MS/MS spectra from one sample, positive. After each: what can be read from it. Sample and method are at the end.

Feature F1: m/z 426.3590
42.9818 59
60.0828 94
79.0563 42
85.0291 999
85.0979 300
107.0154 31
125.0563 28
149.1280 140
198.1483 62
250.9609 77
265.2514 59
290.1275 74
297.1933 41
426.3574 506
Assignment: Composition C25H48NO4+; not identified further. Likely class: Fatty Acyls. RT = 110 s.
Peaks:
- m/z 85.0291 C4H5O2+
- m/z 198.1483 C11H20NO2+
- m/z 265.2514 C18H33O+
- m/z 426.3574 precursor

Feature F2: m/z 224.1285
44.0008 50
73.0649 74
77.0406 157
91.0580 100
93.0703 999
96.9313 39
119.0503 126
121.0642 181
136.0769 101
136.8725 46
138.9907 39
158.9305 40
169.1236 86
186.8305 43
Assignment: Composition C12H18NO3+; not identified further. RT = 113 s.
Peaks:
- m/z 73.0649 C4H9O+
- m/z 93.0703 C7H9+
- m/z 121.0642 C8H9O+

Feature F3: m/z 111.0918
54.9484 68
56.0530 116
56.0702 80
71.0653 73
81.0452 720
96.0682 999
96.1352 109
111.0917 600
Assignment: Composition C6H11N2+; not identified further. Likely class: Azoles. RT = 116 s.
Peaks:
- m/z 81.0452 C4H5N2+ (loss of C2H6)
- m/z 111.0917 precursor

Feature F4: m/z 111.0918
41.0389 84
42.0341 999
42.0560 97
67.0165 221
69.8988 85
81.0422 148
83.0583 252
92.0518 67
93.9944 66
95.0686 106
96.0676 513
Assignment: Composition C6H11N2+; not identified further. Likely class: Azoles. RT = 148 s.
Peaks:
- m/z 41.0389 C3H5+ (loss of C3H6N2)
- m/z 42.0341 C2H4N+ (loss of C4H7N)

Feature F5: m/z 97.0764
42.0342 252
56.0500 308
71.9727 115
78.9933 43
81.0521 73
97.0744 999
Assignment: Composition C5H9N2+; not identified further. RT = 155 s.
Peaks:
- m/z 42.0342 C2H4N+ (loss of C3H5N)
- m/z 56.0500 C3H6N+ (loss of C2H3N)

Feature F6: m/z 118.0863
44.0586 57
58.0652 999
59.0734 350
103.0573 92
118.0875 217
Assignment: Composition C5H12NO2+; not identified further. RT = 162 s.
Peaks:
- m/z 58.0652 C3H8N+ (loss of C2H4O2)

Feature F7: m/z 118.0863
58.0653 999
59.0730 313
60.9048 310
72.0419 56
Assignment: Composition C5H12NO2+; not identified further. RT = 179 s.
Peaks:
- m/z 58.0653 C3H8N+ (loss of C2H4O2)

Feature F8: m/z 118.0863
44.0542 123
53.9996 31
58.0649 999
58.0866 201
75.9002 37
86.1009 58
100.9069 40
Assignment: Composition C5H12NO2+; not identified further. RT = 189 s.
Peaks:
- m/z 58.0649 C3H8N+ (loss of C2H4O2)

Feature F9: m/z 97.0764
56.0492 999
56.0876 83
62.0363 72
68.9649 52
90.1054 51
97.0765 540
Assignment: Composition C5H9N2+; not identified further. RT = 215 s.
Peaks:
- m/z 56.0492 C3H6N+ (loss of C2H3N)
- m/z 97.0765 precursor

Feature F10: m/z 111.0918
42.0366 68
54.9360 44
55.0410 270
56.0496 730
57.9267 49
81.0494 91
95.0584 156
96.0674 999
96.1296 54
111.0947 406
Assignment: Composition C6H11N2+; not identified further. Likely class: Azoles. RT = 233 s.
Peaks:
- m/z 56.0496 C3H6N+ (loss of C3H5N)

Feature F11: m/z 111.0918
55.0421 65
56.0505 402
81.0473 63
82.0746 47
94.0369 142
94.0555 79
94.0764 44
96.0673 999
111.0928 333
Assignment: Composition C6H11N2+; not identified further. Likely class: Azoles. RT = 242 s

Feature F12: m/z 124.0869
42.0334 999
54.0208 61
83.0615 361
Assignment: Composition C6H10N3+; not identified further. RT = 244 s.
Peaks:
- m/z 42.0334 C2H4N+ (loss of C4H6N2)

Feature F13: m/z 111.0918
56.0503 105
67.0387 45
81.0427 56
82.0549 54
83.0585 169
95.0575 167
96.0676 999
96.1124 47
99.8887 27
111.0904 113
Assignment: Composition C6H11N2+; not identified further. Likely class: Azoles. RT = 250 s.
Peaks:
- m/z 56.0503 C3H6N+ (loss of C3H5N)
- m/z 111.0904 precursor

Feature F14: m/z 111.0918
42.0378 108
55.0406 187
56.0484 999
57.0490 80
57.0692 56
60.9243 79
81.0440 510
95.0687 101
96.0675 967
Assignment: Composition C6H11N2+; not identified further. RT = 258 s.
Peaks:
- m/z 56.0484 C3H6N+ (loss of C3H5N)
- m/z 57.0692 C4H9+ (loss of C2H2N2)
- m/z 81.0440 C4H5N2+ (loss of C2H6)

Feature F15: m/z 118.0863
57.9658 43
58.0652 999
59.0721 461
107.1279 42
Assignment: Composition C5H12NO2+; not identified further. Likely class: Carboxylic acids and derivatives. RT = 272 s.
Peaks:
- m/z 58.0652 C3H8N+ (loss of C2H4O2)

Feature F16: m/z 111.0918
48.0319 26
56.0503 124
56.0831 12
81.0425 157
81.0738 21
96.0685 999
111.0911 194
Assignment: Composition C6H11N2+; not identified further. RT = 290 s.
Peaks:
- m/z 56.0503 C3H6N+ (loss of C3H5N)
- m/z 111.0911 precursor

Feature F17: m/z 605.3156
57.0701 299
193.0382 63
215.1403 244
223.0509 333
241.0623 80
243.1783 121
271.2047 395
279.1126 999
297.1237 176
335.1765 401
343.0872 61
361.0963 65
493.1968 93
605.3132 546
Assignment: Level 3: C33H50O6P2 | [M+H]+ | Bis (2,4-di-tert-butylphenyl) pentaerythritol diphosphite or isomer | c1c(C(C)(C)C)ccc(OP2OCC3(COP(Oc4ccc(C(C)(C)C)cc4C(C)(C)C)OC3)CO2)c1C(C)(C)C. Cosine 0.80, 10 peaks. RT = 322 s.
Peaks:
- m/z 223.0509 C11H12O3P+
- m/z 271.2047 C19H27O+
- m/z 279.1126 C8H25O6P2+
- m/z 335.1765 C19H28O3P+
- m/z 605.3132 precursor

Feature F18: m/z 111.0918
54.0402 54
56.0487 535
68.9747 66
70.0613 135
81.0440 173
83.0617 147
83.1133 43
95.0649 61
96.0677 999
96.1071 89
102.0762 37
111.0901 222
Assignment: Composition C6H11N2+; not identified further. Likely class: Azoles. RT = 328 s.
Peaks:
- m/z 56.0487 C3H6N+ (loss of C3H5N)
- m/z 81.0440 C4H5N2+ (loss of C2H6)

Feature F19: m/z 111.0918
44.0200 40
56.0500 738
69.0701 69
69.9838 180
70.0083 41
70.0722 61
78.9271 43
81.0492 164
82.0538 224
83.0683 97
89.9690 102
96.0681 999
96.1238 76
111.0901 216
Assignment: Composition C6H11N2+; not identified further. RT = 346 s.
Peaks:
- m/z 56.0500 C3H6N+ (loss of C3H5N)
- m/z 69.0701 C5H9+ (loss of CH2N2)

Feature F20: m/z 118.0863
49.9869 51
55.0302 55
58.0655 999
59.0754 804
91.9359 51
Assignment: Composition C5H12NO2+; not identified further. Likely class: Carboxylic acids and derivatives. RT = 352 s.
Peaks:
- m/z 58.0655 C3H8N+ (loss of C2H4O2)

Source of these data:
Source: Mus musculus
Study design: Stool and cecal contents from mice were compared across groups: germ free controls, mice humanized with microbiota from an alcoholic cirrhosis donor, and those also treated with Lactobacillus rhamnosus GG. The study asks how alcohol-associated microbiota and LGG affect gut metabolism.
Run details: method: Q-TOF positive mode, MS/MS, CSH column
Dataset: Metabolomics Workbench ST000321 - GNPS - Effects of LGG on current drinkers gut metabolism
